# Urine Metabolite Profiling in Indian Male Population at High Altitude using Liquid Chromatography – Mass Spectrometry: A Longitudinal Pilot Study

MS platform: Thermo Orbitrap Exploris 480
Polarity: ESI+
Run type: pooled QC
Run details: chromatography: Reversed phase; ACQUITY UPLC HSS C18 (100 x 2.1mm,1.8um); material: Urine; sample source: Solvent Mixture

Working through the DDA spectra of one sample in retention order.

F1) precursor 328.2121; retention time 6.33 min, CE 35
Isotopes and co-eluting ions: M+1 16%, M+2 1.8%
57.0335 9 C3H5O+
60.0807 25 C3H10N+
71.0492 10 C4H7O+
79.0542 5 C6H7+
81.0699 10 C6H9+
85.0284 92 C4H5O2+
93.0699 9 C7H9+
95.0855 6 C7H11+
97.0649 4
107.0855 21 C8H11+
121.1012 34 C9H13+
122.1046 3
123.0805 5 C8H11O+
123.1169 6 C9H15+
125.0962 4 C8H13O+
130.0500 6 C5H8NO3+
131.0856 5 C10H11+
139.1118 9 C9H15O+
141.1023 4
144.1018 7 C7H14NO2+
149.0961 29 C10H13O+
167.1066 41 C10H15O2+
168.1103 5
182.1175 3
217.1221 4 C14H17O2+
251.1281 7 C14H19O4+ (C3H11NO lost)
269.1382 6 C14H21O5+ (C3H9N lost)
328.2120 100 C17H30NO5+ (precursor)
Fragments are those of a acylcarnitine. Mass fits CAR 10:2;O, C17H29NO5, as [M+H]+.

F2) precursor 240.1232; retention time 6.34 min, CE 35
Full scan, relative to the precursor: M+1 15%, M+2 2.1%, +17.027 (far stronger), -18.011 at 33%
55.0543 12 C4H7+
79.0542 5 C6H7+
83.0855 20 C6H11+
84.0445 11 C4H6NO+
93.0700 7 C7H9+
107.0856 7 C8H11+
111.0804 22 C7H11O+
119.0856 8 C9H11+
130.0499 100 C5H8NO3+
131.0535 5
135.0803 15 C9H11O+
137.0962 13 C9H13O+
142.0652 47 C10H8N+ (C2H10O4 lost)
143.0491 17 C10H7O+ (C2H11NO3 lost)
143.0684 5
152.1070 29 C9H14NO+ (C3H4O3 lost)
159.0682 5
160.0758 29 C10H10NO+ (C2H8O3 lost)
163.0753 5 C10H11O2+ (C2H7NO2 lost)
165.0909 11 C10H13O2+ (C2H5NO2 lost)
166.1225 5 C10H16NO+ (C2H2O3 lost)
170.1176 26 C9H16NO2+ (C3H2O2 lost)
177.0910 9 C11H13O2+ (CH5NO2 lost)
181.0863 6 C10H13O3+ (C2H5NO lost)
194.1178 10 C11H16NO2+ (CH2O2 lost)
212.1282 9 C11H18NO3+ (CO lost)
223.1325 6
240.1235 11 C12H18NO4+ (precursor)
Ion formula C12H18NO4+; adduct and structure open. Confidence 0.97.

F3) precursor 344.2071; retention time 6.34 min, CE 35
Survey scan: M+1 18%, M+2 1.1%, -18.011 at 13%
60.0808 25 C3H10N+
85.0284 100 C4H5O2+
86.0317 3
93.0699 3
95.0855 7 C7H11+
101.0233 5 C4H5O3+
109.0647 2
109.1012 8 C8H13+
119.0855 55 C9H11+
120.0890 5
123.0805 3
123.1169 2
137.0961 76 C9H13O+
138.0996 8
144.1019 10 C7H14NO2+
147.0804 12 C10H11O+
155.1068 4 C9H15O2+
157.0498 4
165.0910 52 C10H13O2+
166.0945 4
183.1017 27 C10H15O3+
184.1050 2
201.1122 14 C10H17O4+
239.1279 9 C13H19O4+
267.1227 16 C14H19O5+ (C3H11NO lost)
268.1266 3
285.1327 7 C14H21O6+ (C3H9N lost)
344.2070 60 C17H30NO6+ (precursor)
CAR 10:2;O2, C17H29NO6, [M+H]+; acylcarnitine by its class-specific fragments. Only the carbons, unsaturation and extra oxygens of the chain are known.

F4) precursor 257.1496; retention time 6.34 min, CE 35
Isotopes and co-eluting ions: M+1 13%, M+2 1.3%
55.0178 4 C3H3O+
55.0542 7 C4H7+
69.0699 3
83.0603 7 C4H7N2+
83.0855 23 C6H11+
84.0444 10 C4H6NO+
101.0709 14 C4H9N2O+
111.0804 24 C7H11O+
112.0838 2
116.0707 1
128.1070 12 C7H14NO+
129.0659 31 C5H9N2O2+
130.0498 100 C5H8NO3+
131.0531 6
135.0806 2
137.0962 2
143.1395 1
147.0764 45 C5H11N2O3+
148.0797 3
152.1068 6 C9H14NO+
165.0911 3
166.1228 2
170.1177 4
194.1178 3
211.1440 2
212.1290 2
240.1232 9 C12H18NO4+ (NH3 lost)
257.1495 11 C12H21N2O4+ (precursor)
Ion C12H21N2O4+, likely [M+H]+ of C12H20N2O4; structure open. Likely class: Carboxylic acids and derivatives. Confidence 0.74.
Ranked candidates for C12H20N2O4 [M+H]+: N(2)-[(2E)-3-methylhex-2-enoyl]-glutamine, CCCC(C)=CC(=O)NC(CCC(N)=O)C(=O)O, p=0.17 | 5-amino-2-(hept-2-enoylamino)-5-oxopentanoic acid, CCCCC=CC(=O)NC(CCC(N)=O)C(=O)O (in silico), p=0.06 | not listed, p=0.77

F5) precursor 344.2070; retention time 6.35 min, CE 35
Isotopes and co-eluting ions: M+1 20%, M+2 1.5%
60.0808 26 C3H10N+
85.0284 100 C4H5O2+
86.0318 6
91.0542 4
93.0698 3
95.0855 10 C7H11+
101.0235 6 C4H5O3+
109.1012 8 C8H13+
119.0855 47 C9H11+
120.0889 4
123.0805 3
123.1169 5 C9H15+
137.0961 79 C9H13O+
138.0992 8
144.1021 9 C7H14NO2+
147.0804 16 C10H11O+
151.1118 4
155.1068 4 C9H15O2+
157.0496 3
165.0910 66 C10H13O2+
166.0944 6
183.1016 28 C10H15O3+
184.1057 3
201.1123 10 C10H17O4+
239.1282 13 C13H19O4+
267.1224 14 C14H19O5+ (C3H11NO lost)
285.1336 10 C14H21O6+ (C3H9N lost)
344.2070 65 C17H30NO6+ (precursor)
Fragments are those of a acylcarnitine. Mass fits CAR 10:2;O2, C17H29NO6, as [M+H]+. The places of the oxygens and of any double bond are not determined.
